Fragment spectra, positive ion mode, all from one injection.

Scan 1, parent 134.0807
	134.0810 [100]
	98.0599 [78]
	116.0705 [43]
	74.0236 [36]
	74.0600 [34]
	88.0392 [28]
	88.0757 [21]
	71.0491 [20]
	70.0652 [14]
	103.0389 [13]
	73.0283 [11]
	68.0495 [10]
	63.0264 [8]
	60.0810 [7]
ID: Likely formula C5H11NO3 ([M+H]+, ion C5H12NO3+). Retention 38 s.
Ranked candidates for C5H11NO3 [M+H]+: 2-Amino-4-hydroxy-3-methylbutanoic acid, CC(CO)C(N)C(=O)O, p=0.06; CC(C)(O)C(N)C(=O)O, p=0.06; CCC(O)C(N)C(=O)O, p=0.04; none of these, p=0.84
Peak formulas, by exact mass: 134.0810: precursor; 116.0705: C5H10NO2+ (H2O lost); 103.0389: C4H7O3+ (CH5N lost); 98.0599: C5H8NO+ (2 H2O lost); 88.0757: C4H10NO+ (CH2O2 lost); 88.0392: C3H6NO2+ (C2H6O lost); 74.0600: C3H8NO+ (C2H4O2 lost); 74.0236: C2H4NO2+ (C3H8O lost); 73.0283: C3H5O2+ (C2H7NO lost); 71.0491: C4H7O+ (CH5NO2 lost); 70.0652: C4H8N+ (CH2O2 + H2O lost); 68.0495: C4H6N+ (CH6O3 lost); 60.0810: C3H10N+ (C2H2O3 lost)

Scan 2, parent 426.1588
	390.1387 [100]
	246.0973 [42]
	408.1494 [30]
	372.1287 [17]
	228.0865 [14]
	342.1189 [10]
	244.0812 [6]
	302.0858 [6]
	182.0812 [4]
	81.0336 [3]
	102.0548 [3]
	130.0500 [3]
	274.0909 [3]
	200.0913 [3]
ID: Composition C16H28NO12+; not identified further. Class: Carboxylic acids and derivatives. Retention 103 s.
Peak formulas, by exact mass: 408.1494: C16H26NO11+ (H2O lost); 390.1387: C16H24NO10+ (2 H2O lost); 372.1287: C16H22NO9+ (3 H2O lost); 342.1189: C15H20NO8+ (CH8O4 lost); 246.0973: C10H16NO6+; 244.0812: C10H14NO6+; 228.0865: C10H14NO5+

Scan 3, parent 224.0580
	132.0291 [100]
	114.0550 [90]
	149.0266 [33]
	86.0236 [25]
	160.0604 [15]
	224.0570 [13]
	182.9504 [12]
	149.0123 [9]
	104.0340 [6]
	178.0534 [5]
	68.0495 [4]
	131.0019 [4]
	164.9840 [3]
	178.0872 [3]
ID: Likely formula C7H13NO5S ([M+H]+, ion C7H14NO5S+). Retention 54 s.
Peak formulas, by exact mass: 224.0570: precursor; 178.0534: C6H12NO3S+ (CH2O2 lost); 160.0604: C6H10NO4+ (CH4OS lost); 149.0266: C5H9O3S+ (C2H5NO2 lost); 132.0291: C4H6NO4+ (C3H8OS lost); 114.0550: C5H8NO2+; 104.0340: C3H6NO3+; 86.0236: C3H4NO2+

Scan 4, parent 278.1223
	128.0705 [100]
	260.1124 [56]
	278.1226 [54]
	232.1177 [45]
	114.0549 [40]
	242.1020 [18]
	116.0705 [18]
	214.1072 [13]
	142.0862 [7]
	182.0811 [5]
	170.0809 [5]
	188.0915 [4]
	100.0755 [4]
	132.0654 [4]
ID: Likely formula C11H19NO7 ([M+H]+, ion C11H20NO7+). Class: Carboxylic acids and derivatives. Retention 41 s.
Ranked candidates for C11H19NO7 [M+H]+: O=C(O)C1CCCN1CC1(O)OCC(O)C(O)C1O, p=0.09; N-(1-Deoxy-1-fructosyl)proline, O=C(O)C1CCCN1CC1(O)OC(CO)C(O)C1O, p=0.07; O=C(O)C1CCCN1C1C(O)OC(CO)C(O)C1O, p=0.04; O=CC(O)C(O)C(O)C(O)CN1CCCC1C(=O)O (in silico), p=0.03; none of these, p=0.77
Peak formulas, by exact mass: 278.1226: precursor; 260.1124: C11H18NO6+ (H2O lost); 242.1020: C11H16NO5+ (2 H2O lost); 232.1177: C10H18NO5+ (CH2O2 lost); 214.1072: C10H16NO4+ (CH2O2 + H2O lost); 188.0915: C8H14NO4+ (C3H6O3 lost); 182.0811: C9H12NO3+ (C2H8O4 lost); 170.0809: C8H12NO3+; 142.0862: C7H12NO2+; 128.0705: C6H10NO2+; 116.0705: C5H10NO2+; 114.0549: C5H8NO2+; 100.0755: C5H10NO+

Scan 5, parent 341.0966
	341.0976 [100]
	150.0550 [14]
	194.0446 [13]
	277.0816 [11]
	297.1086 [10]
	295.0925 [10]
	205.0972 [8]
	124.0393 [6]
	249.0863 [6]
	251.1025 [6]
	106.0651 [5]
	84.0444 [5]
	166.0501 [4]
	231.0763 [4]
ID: Likely formula C14H16N2O8 ([M+H]+, ion C14H17N2O8+). Class: Carboxylic acids and derivatives. Retention 108 s.
Ranked candidates for C14H16N2O8 [M+H]+: Glutamic acid-betaxanthin, O=C(O)CCC(NC=CC1=CC(C(=O)O)=NC(C(=O)O)C1)C(=O)O, p=0.30; none of these, p=0.70
Peak formulas, by exact mass: 341.0976: precursor; 297.1086: C13H17N2O6+ (CO2 lost); 295.0925: C13H15N2O6+ (CH2O2 lost); 277.0816: C13H13N2O5+ (CH2O2 + H2O lost); 251.1025: C12H15N2O4+ (C2H2O4 lost); 249.0863: C12H13N2O4+ (C2H4O4 lost); 231.0763: C12H11N2O3+; 205.0972: C11H13N2O2+; 194.0446: C9H8NO4+; 166.0501: C8H8NO3+; 150.0550: C8H8NO2+; 124.0393: C6H6NO2+; 106.0651: C7H8N+; 84.0444: C4H6NO+

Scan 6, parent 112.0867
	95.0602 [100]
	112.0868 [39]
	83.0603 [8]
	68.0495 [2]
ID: [M+H]+ of C5H9N3: Histamine, NCCc1c[nH]cn1. Retention 35 s.
Ranked candidates for C5H9N3 [M+H]+: Histamine, NCCc1c[nH]cn1, p=0.97; none of these, p=0.03
Peak formulas, by exact mass: 112.0868: precursor; 95.0602: C5H7N2+ (NH3 lost); 83.0603: C4H7N2+ (CH3N lost)

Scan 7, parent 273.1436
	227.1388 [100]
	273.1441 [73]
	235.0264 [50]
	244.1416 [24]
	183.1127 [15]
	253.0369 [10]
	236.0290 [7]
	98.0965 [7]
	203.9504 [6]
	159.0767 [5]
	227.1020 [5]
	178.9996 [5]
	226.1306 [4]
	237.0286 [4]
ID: Composition C12H21N2O5+; not identified further. Retention 109 s.
Peak formulas, by exact mass: 273.1441: precursor; 227.1388: C11H19N2O3+ (CH2O2 lost); 227.1020: C10H15N2O4+ (C2H6O lost); 183.1127: C9H15N2O2+ (C3H6O3 lost); 159.0767: C6H11N2O3+; 98.0965: C6H12N+

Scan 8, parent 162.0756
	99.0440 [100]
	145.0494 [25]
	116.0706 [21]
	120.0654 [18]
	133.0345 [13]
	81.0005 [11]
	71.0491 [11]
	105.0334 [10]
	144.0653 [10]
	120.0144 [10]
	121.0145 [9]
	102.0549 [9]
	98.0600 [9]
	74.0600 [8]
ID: Likely formula C6H11NO4 ([M+H]+, ion C6H12NO4+). Retention 59 s.
Peak formulas, by exact mass: 145.0494: C6H9O4+ (NH3 lost); 144.0653: C6H10NO3+ (H2O lost); 120.0654: C4H10NO3+ (C2H2O lost); 116.0706: C5H10NO2+ (CH2O2 lost); 102.0549: C4H8NO2+ (C2H4O2 lost); 99.0440: C5H7O2+ (CH5NO2 lost); 98.0600: C5H8NO+ (CH2O2 + H2O lost); 74.0600: C3H8NO+ (C3H4O3 lost); 71.0491: C4H7O+ (C2H5NO3 lost)

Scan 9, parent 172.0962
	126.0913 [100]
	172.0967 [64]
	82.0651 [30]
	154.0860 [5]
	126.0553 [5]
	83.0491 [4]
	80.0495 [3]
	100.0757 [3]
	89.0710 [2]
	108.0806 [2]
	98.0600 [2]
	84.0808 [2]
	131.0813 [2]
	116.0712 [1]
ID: Composition C8H14NO3+; not identified further. Retention 42 s.
Peak formulas, by exact mass: 172.0967: precursor; 154.0860: C8H12NO2+ (H2O lost); 126.0913: C7H12NO+ (CH2O2 lost); 126.0553: C6H8NO2+ (C2H6O lost); 82.0651: C5H8N+ (C3H6O3 lost)

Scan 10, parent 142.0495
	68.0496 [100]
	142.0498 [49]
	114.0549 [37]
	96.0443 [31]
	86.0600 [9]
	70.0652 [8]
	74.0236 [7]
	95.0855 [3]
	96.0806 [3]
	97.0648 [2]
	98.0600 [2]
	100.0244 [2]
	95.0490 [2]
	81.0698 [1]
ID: Composition C6H8NO3+; not identified further. Retention 66 s.
Peak formulas, by exact mass: 142.0498: precursor; 114.0549: C5H8NO2+ (CO lost); 96.0443: C5H6NO+ (CH2O2 lost); 86.0600: C4H8NO+ (C2O2 lost); 74.0236: C2H4NO2+ (C4H4O lost); 70.0652: C4H8N+ (C2O3 lost); 68.0496: C4H6N+ (C2H2O3 lost)

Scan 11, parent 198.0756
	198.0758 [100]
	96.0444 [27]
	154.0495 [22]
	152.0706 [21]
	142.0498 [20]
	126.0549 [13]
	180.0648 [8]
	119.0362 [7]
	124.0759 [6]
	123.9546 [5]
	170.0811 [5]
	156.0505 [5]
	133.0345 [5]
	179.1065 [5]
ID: Best ion formula, uncertain: C9H12NO4+. Retention 89 s.
Peak formulas, by exact mass: 198.0758: precursor; 180.0648: C9H10NO3+ (H2O lost); 170.0811: C8H12NO3+ (CO lost); 154.0495: C7H8NO3+ (C2H4O lost); 152.0706: C8H10NO2+ (CH2O2 lost); 142.0498: C6H8NO3+ (C3H4O lost); 126.0549: C6H8NO2+ (C3H4O2 lost); 124.0759: C7H10NO+ (C2H2O3 lost); 119.0362: C7H5NO+•; 96.0444: C5H6NO+

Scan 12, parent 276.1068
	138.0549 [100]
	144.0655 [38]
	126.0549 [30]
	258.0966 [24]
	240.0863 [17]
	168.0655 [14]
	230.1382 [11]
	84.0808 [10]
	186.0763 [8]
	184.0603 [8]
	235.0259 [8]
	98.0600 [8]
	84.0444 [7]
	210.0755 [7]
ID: Composition C11H18NO7+; not identified further. Retention 92 s.
Peak formulas, by exact mass: 258.0966: C11H16NO6+ (H2O lost); 240.0863: C11H14NO5+ (2 H2O lost); 210.0755: C10H12NO4+ (CH6O3 lost); 186.0763: C8H12NO4+ (C3H6O3 lost); 184.0603: C8H10NO4+ (C3H8O3 lost); 168.0655: C8H10NO3+; 144.0655: C6H10NO3+; 138.0549: C7H8NO2+; 126.0549: C6H8NO2+; 98.0600: C5H8NO+; 84.0808: C5H10N+; 84.0444: C4H6NO+

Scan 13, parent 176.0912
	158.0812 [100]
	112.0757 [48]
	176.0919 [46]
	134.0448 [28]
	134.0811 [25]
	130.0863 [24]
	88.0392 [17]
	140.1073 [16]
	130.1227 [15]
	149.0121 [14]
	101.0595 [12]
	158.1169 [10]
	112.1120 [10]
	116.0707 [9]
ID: Likely formula C7H13NO4 ([M+H]+, ion C7H14NO4+). Retention 70 s.
Peak formulas, by exact mass: 176.0919: precursor; 158.0812: C7H12NO3+ (H2O lost); 134.0811: C5H12NO3+ (C2H2O lost); 134.0448: C4H8NO4+ (C3H6 lost); 130.0863: C6H12NO2+ (CH2O2 lost); 116.0707: C5H10NO2+ (C2H4O2 lost); 112.0757: C6H10NO+ (CH2O2 + H2O lost); 101.0595: C5H9O2+ (C2H5NO2 lost); 88.0392: C3H6NO2+ (C4H8O2 lost)

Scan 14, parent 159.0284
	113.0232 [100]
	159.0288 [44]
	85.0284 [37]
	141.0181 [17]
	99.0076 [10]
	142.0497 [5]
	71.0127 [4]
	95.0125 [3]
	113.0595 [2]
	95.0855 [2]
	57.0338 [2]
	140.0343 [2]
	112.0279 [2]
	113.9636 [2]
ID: Composition C6H7O5+; not identified further. Retention 77 s.
Peak formulas, by exact mass: 159.0288: precursor; 141.0181: C6H5O4+ (H2O lost); 113.0232: C5H5O3+ (CH2O2 lost); 99.0076: C4H3O3+ (C2H4O2 lost); 85.0284: C4H5O2+ (C2H2O3 lost)

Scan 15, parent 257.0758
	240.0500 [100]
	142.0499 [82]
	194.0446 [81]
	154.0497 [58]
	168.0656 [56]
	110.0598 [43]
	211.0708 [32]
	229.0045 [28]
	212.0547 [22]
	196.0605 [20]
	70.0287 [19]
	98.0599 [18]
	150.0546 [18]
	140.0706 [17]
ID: Composition C10H13N2O6+; not identified further. Retention 79 s.
Peak formulas, by exact mass: 240.0500: C10H10NO6+ (NH3 lost); 212.0547: C9H10NO5+ (CH3NO lost); 211.0708: C9H11N2O4+ (CH2O2 lost); 196.0605: C9H10NO4+ (CH3NO2 lost); 194.0446: C9H8NO4+ (CH5NO2 lost); 168.0656: C8H10NO3+ (C2H3NO3 lost); 154.0497: C7H8NO3+; 150.0546: C8H8NO2+; 142.0499: C6H8NO3+; 140.0706: C7H10NO2+; 110.0598: C6H8NO+; 98.0599: C5H8NO+; 70.0287: C3H4NO+

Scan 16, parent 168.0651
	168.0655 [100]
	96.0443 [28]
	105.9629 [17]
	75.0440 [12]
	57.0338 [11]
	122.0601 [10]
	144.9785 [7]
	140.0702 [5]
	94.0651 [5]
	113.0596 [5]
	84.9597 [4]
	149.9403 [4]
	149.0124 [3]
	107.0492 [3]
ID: Likely formula C8H9NO3 ([M+H]+, ion C8H10NO3+). Retention 101 s.
Peak formulas, by exact mass: 168.0655: precursor; 140.0702: C7H10NO2+ (CO lost); 122.0601: C7H8NO+ (CH2O2 lost); 113.0596: C6H9O2+ (C2HNO lost); 107.0492: C7H7O+ (CH3NO2 lost); 96.0443: C5H6NO+ (C3H4O2 lost); 94.0651: C6H8N+ (C2H2O3 lost); 75.0440: C3H7O2+ (C5H3NO lost); 57.0338: C3H5O+

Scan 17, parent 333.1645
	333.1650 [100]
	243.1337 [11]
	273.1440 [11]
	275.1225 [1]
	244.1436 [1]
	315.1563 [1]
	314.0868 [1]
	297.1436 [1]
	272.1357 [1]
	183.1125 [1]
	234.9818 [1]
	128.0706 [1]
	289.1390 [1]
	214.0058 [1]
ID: Best ion formula, uncertain: C14H25N2O7+. Retention 40 s.
Peak formulas, by exact mass: 333.1650: precursor; 297.1436: C14H21N2O5+ (2 H2O lost); 289.1390: C12H21N2O6+ (C2H4O lost); 273.1440: C12H21N2O5+ (C2H4O2 lost); 243.1337: C11H19N2O4+ (C3H6O3 lost); 183.1125: C9H15N2O2+; 128.0706: C6H10NO2+

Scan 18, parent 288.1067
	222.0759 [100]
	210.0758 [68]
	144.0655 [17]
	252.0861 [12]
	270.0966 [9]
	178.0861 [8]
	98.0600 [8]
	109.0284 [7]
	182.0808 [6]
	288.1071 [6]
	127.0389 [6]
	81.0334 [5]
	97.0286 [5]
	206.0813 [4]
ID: Composition C12H18NO7+; not identified further. Retention 59 s.
Peak formulas, by exact mass: 288.1071: precursor; 270.0966: C12H16NO6+ (H2O lost); 252.0861: C12H14NO5+ (2 H2O lost); 222.0759: C11H12NO4+ (CH6O3 lost); 210.0758: C10H12NO4+ (C2H6O3 lost); 206.0813: C11H12NO3+ (CH6O4 lost); 182.0808: C9H12NO3+; 178.0861: C10H12NO2+; 144.0655: C6H10NO3+; 127.0389: C6H7O3+; 109.0284: C6H5O2+; 98.0600: C5H8NO+; 97.0286: C5H5O2+; 81.0334: C5H5O+

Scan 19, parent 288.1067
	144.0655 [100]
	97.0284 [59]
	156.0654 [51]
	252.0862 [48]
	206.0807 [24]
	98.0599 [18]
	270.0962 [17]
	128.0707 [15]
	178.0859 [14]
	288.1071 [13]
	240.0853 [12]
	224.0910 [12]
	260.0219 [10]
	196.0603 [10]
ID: Composition C12H18NO7+; not identified further. Retention 122 s.
Peak formulas, by exact mass: 288.1071: precursor; 270.0962: C12H16NO6+ (H2O lost); 252.0862: C12H14NO5+ (2 H2O lost); 224.0910: C11H14NO4+ (CH2O2 + H2O lost); 206.0807: C11H12NO3+ (CH6O4 lost); 196.0603: C9H10NO4+ (C3H8O3 lost); 178.0859: C10H12NO2+; 156.0654: C7H10NO3+; 144.0655: C6H10NO3+; 128.0707: C6H10NO2+; 98.0599: C5H8NO+; 97.0284: C5H5O2+

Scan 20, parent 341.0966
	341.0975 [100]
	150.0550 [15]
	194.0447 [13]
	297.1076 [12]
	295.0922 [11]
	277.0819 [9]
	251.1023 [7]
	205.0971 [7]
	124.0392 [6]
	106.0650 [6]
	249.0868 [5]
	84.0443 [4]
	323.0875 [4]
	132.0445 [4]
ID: Likely formula C14H16N2O8 ([M+H]+, ion C14H17N2O8+). Retention 45 s.
Ranked candidates for C14H16N2O8 [M+H]+: Glutamic acid-betaxanthin, O=C(O)CCC(NC=CC1=CC(C(=O)O)=NC(C(=O)O)C1)C(=O)O, p=0.38; none of these, p=0.62
Peak formulas, by exact mass: 341.0975: precursor; 323.0875: C14H15N2O7+ (H2O lost); 297.1076: C13H17N2O6+ (CO2 lost); 295.0922: C13H15N2O6+ (CH2O2 lost); 277.0819: C13H13N2O5+ (CH2O2 + H2O lost); 251.1023: C12H15N2O4+ (C2H2O4 lost); 249.0868: C12H13N2O4+ (C2H4O4 lost); 205.0971: C11H13N2O2+; 194.0447: C9H8NO4+; 150.0550: C8H8NO2+; 132.0445: C8H6NO+; 124.0392: C6H6NO2+; 106.0650: C7H8N+; 84.0443: C4H6NO+

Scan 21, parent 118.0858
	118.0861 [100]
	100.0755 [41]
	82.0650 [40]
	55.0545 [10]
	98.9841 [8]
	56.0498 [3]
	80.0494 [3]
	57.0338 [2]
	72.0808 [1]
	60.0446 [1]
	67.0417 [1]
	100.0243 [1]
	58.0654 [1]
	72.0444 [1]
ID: Composition C5H12NO2+; not identified further. Retention 38 s.
Peak formulas, by exact mass: 118.0861: precursor; 100.0755: C5H10NO+ (H2O lost); 82.0650: C5H8N+ (2 H2O lost); 57.0338: C3H5O+ (C2H7NO lost); 56.0498: C3H6N+ (C2H6O2 lost); 55.0545: C4H7+ (CH5NO2 lost)

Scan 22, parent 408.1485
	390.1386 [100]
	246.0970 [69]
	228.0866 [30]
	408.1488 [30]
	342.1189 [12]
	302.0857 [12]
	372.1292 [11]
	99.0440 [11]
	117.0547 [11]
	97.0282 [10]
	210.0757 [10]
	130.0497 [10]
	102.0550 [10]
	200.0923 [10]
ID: Composition C16H26NO11+; not identified further. Retention 62 s.
Peak formulas, by exact mass: 408.1488: precursor; 390.1386: C16H24NO10+ (H2O lost); 372.1292: C16H22NO9+ (2 H2O lost); 342.1189: C15H20NO8+ (CH6O3 lost); 302.0857: C12H16NO8+; 246.0970: C10H16NO6+; 228.0866: C10H14NO5+; 210.0757: C10H12NO4+; 200.0923: C9H14NO4+; 130.0497: C5H8NO3+; 117.0547: C5H9O3+; 102.0550: C4H8NO2+; 99.0440: C5H7O2+; 97.0282: C5H5O2+

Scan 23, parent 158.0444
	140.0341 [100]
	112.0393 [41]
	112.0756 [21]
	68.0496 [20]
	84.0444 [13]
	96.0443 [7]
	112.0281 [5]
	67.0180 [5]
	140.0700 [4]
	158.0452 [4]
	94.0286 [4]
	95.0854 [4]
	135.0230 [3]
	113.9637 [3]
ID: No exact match. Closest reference: 6-hydroxynicotinate, O=C(O)c1ccc(O)nc1 ([M+H]+ 140.0342), shifted by +18.0106 (+H2O). That gives C6H8NO4+. The link is tentative. Retention 57 s.
Peak formulas, by exact mass: 158.0452: precursor; 140.0341: C6H6NO3+ (H2O lost); 112.0393: C5H6NO2+ (CH2O2 lost); 96.0443: C5H6NO+ (CH2O3 lost); 94.0286: C5H4NO+ (CH2O2 + H2O lost); 84.0444: C4H6NO+ (C2H2O3 lost); 68.0496: C4H6N+ (C2H2O4 lost); 67.0180: C4H3O+ (C2H5NO3 lost)

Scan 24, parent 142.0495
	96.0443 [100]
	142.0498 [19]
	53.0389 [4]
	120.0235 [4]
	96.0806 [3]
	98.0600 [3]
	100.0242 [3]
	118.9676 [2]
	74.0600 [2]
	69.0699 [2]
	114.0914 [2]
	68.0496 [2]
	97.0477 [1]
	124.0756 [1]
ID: Composition C6H8NO3+; not identified further. Retention 121 s.
Peak formulas, by exact mass: 142.0498: precursor; 96.0443: C5H6NO+ (CH2O2 lost); 53.0389: C4H5+ (C2H3NO3 lost)

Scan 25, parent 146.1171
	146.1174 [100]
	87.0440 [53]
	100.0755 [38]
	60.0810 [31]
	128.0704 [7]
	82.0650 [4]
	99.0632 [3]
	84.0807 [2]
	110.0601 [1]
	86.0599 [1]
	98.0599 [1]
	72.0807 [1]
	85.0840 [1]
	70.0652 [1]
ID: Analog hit: Choline | C[N+](C)(C)CCO | [M]+ | delta +42.0106 | +C2H2O. Ion formula C7H16NO2+. The formula is firmer than the structure. Retention 41 s.
Peak formulas, by exact mass: 146.1174: precursor; 100.0755: C5H10NO+ (C2H6O lost); 87.0440: C4H7O2+ (C3H9N lost); 86.0599: C4H8NO+ (C3H8O lost); 84.0807: C5H10N+ (C2H6O2 lost); 72.0807: C4H10N+ (C3H6O2 lost); 70.0652: C4H8N+ (C3H8O2 lost); 60.0810: C3H10N+ (C4H6O2 lost)

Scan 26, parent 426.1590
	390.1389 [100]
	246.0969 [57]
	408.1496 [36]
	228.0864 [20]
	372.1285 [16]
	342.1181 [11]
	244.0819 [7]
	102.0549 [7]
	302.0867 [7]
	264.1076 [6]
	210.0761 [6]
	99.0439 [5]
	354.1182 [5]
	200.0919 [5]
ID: Composition C16H28NO12+; not identified further. Retention 60 s.
Peak formulas, by exact mass: 408.1496: C16H26NO11+ (H2O lost); 390.1389: C16H24NO10+ (2 H2O lost); 372.1285: C16H22NO9+ (3 H2O lost); 354.1182: C16H20NO8+ (H8O4 lost); 342.1181: C15H20NO8+ (CH8O4 lost); 264.1076: C10H18NO7+; 246.0969: C10H16NO6+; 244.0819: C10H14NO6+; 228.0864: C10H14NO5+; 210.0761: C10H12NO4+; 200.0919: C9H14NO4+; 102.0549: C4H8NO2+; 99.0439: C5H7O2+

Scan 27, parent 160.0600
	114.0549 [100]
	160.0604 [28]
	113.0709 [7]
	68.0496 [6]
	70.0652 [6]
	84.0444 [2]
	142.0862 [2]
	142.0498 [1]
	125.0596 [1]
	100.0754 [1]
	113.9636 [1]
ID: Likely formula C6H9NO4 ([M+H]+, ion C6H10NO4+). Retention 39 s.
Ranked candidates for C6H9NO4 [M+H]+: O=C(O)C1CCC(C(=O)O)N1, p=0.35; CC1(C(=O)O)CC(C(=O)O)N1 (in silico), p=0.07; none of these, p=0.58
Peak formulas, by exact mass: 160.0604: precursor; 114.0549: C5H8NO2+ (CH2O2 lost); 70.0652: C4H8N+ (C2H2O4 lost); 68.0496: C4H6N+ (C2H4O4 lost)

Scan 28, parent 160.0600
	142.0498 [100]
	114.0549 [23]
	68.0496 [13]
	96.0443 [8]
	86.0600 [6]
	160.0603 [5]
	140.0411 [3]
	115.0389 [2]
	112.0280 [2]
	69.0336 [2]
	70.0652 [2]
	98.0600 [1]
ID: Likely formula C6H9NO4 ([M+H]+, ion C6H10NO4+). Retention 69 s.
Ranked candidates for C6H9NO4 [M+H]+: 2-imino-4-methylpentanedioic acid, CC(CC(=N)C(=O)O)C(=O)O, p=0.30; 2-iminohexanedioic acid, N=C(CCCC(=O)O)C(=O)O, p=0.18; NC(CCC(=O)C=O)C(=O)O (in silico), p=0.03; 2-methanimidoylpentanedioic acid, N=CC(CCC(=O)O)C(=O)O, p=0.03; NCC(=O)CCC(=O)C(=O)O (in silico), p=0.03; none of these, p=0.43
Peak formulas, by exact mass: 160.0603: precursor; 142.0498: C6H8NO3+ (H2O lost); 114.0549: C5H8NO2+ (CH2O2 lost); 96.0443: C5H6NO+ (CH2O2 + H2O lost); 86.0600: C4H8NO+ (C2H2O3 lost); 68.0496: C4H6N+ (C2H4O4 lost)

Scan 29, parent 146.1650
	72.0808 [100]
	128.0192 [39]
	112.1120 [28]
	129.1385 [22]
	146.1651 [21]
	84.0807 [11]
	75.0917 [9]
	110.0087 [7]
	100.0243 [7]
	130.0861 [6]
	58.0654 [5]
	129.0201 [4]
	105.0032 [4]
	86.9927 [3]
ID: [M+H]+ of C7H19N3: spermidine, NCCCCNCCCN. Retention 35 s.
Ranked candidates for C7H19N3 [M+H]+: spermidine, NCCCCNCCCN, p=0.92; none of these, p=0.08
Peak formulas, by exact mass: 146.1651: precursor; 129.1385: C7H17N2+ (NH3 lost); 75.0917: C3H11N2+ (C4H9N lost); 72.0808: C4H10N+ from *CCCCN; 58.0654: C3H8N+ (C4H12N2 lost)

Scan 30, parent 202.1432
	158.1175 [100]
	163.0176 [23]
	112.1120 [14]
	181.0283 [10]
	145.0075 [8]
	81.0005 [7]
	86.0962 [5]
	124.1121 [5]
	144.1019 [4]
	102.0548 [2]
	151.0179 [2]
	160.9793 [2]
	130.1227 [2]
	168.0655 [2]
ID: Composition C10H20NO3+; not identified further. Retention 103 s.
Peak formulas, by exact mass: 158.1175: C8H16NO2+ (C2H4O lost); 124.1121: C8H14N+ (C2H6O3 lost); 112.1120: C7H14N+ (C3H6O3 lost); 86.0962: C5H12N+

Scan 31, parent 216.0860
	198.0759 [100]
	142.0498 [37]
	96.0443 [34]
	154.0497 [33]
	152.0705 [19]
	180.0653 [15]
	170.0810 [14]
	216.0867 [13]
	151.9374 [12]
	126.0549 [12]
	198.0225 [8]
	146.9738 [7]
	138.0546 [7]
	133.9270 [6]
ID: Likely formula C9H13NO5 ([M+H]+, ion C9H14NO5+). Retention 101 s.
Ranked candidates for C9H13NO5 [M+H]+: O=C1C2CCC(O2)C(=O)N1CC(O)CO, p=0.38; O=C1C2CCC(O2)C(=O)N1C(CO)CO, p=0.07; CC1CC(=O)N(C(C(=O)O)C(C)O)C1=O, p=0.04; none of these, p=0.51
Peak formulas, by exact mass: 216.0867: precursor; 198.0759: C9H12NO4+ (H2O lost); 180.0653: C9H10NO3+ (2 H2O lost); 170.0810: C8H12NO3+ (CH2O2 lost); 154.0497: C7H8NO3+ (C2H6O2 lost); 152.0705: C8H10NO2+ (CH2O2 + H2O lost); 142.0498: C6H8NO3+ (C3H6O2 lost); 138.0546: C7H8NO2+ (C2H6O3 lost); 126.0549: C6H8NO2+ (C3H6O3 lost); 96.0443: C5H6NO+

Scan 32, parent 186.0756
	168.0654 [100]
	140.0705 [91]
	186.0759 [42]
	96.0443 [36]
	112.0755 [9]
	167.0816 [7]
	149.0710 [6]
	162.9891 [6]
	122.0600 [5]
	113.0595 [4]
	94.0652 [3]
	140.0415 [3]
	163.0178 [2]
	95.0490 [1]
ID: Likely formula C8H11NO4 ([M+H]+, ion C8H12NO4+). Retention 100 s.
Peak formulas, by exact mass: 186.0759: precursor; 168.0654: C8H10NO3+ (H2O lost); 140.0705: C7H10NO2+ (CH2O2 lost); 122.0600: C7H8NO+ (CH2O2 + H2O lost); 113.0595: C6H9O2+ (C2H3NO2 lost); 112.0755: C6H10NO+ (C2H2O3 lost); 96.0443: C5H6NO+ (C3H6O3 lost)

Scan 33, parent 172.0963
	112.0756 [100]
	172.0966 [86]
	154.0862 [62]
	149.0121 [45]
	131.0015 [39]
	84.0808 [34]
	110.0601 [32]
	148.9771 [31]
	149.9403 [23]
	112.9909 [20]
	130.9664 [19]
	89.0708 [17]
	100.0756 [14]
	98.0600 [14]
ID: Composition C8H14NO3+; not identified further. Another ion of the same compound would help confirm this. Retention 115 s.
Peak formulas, by exact mass: 172.0966: precursor; 154.0862: C8H12NO2+ (H2O lost); 112.0756: C6H10NO+ (C2H4O2 lost); 110.0601: C6H8NO+ (C2H6O2 lost); 100.0756: C5H10NO+ (C3H4O2 lost); 98.0600: C5H8NO+ (C3H6O2 lost); 84.0808: C5H10N+ (C3H4O3 lost)

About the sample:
Sample origin: Hylobates lar
Acquired on: Q Exactive
Study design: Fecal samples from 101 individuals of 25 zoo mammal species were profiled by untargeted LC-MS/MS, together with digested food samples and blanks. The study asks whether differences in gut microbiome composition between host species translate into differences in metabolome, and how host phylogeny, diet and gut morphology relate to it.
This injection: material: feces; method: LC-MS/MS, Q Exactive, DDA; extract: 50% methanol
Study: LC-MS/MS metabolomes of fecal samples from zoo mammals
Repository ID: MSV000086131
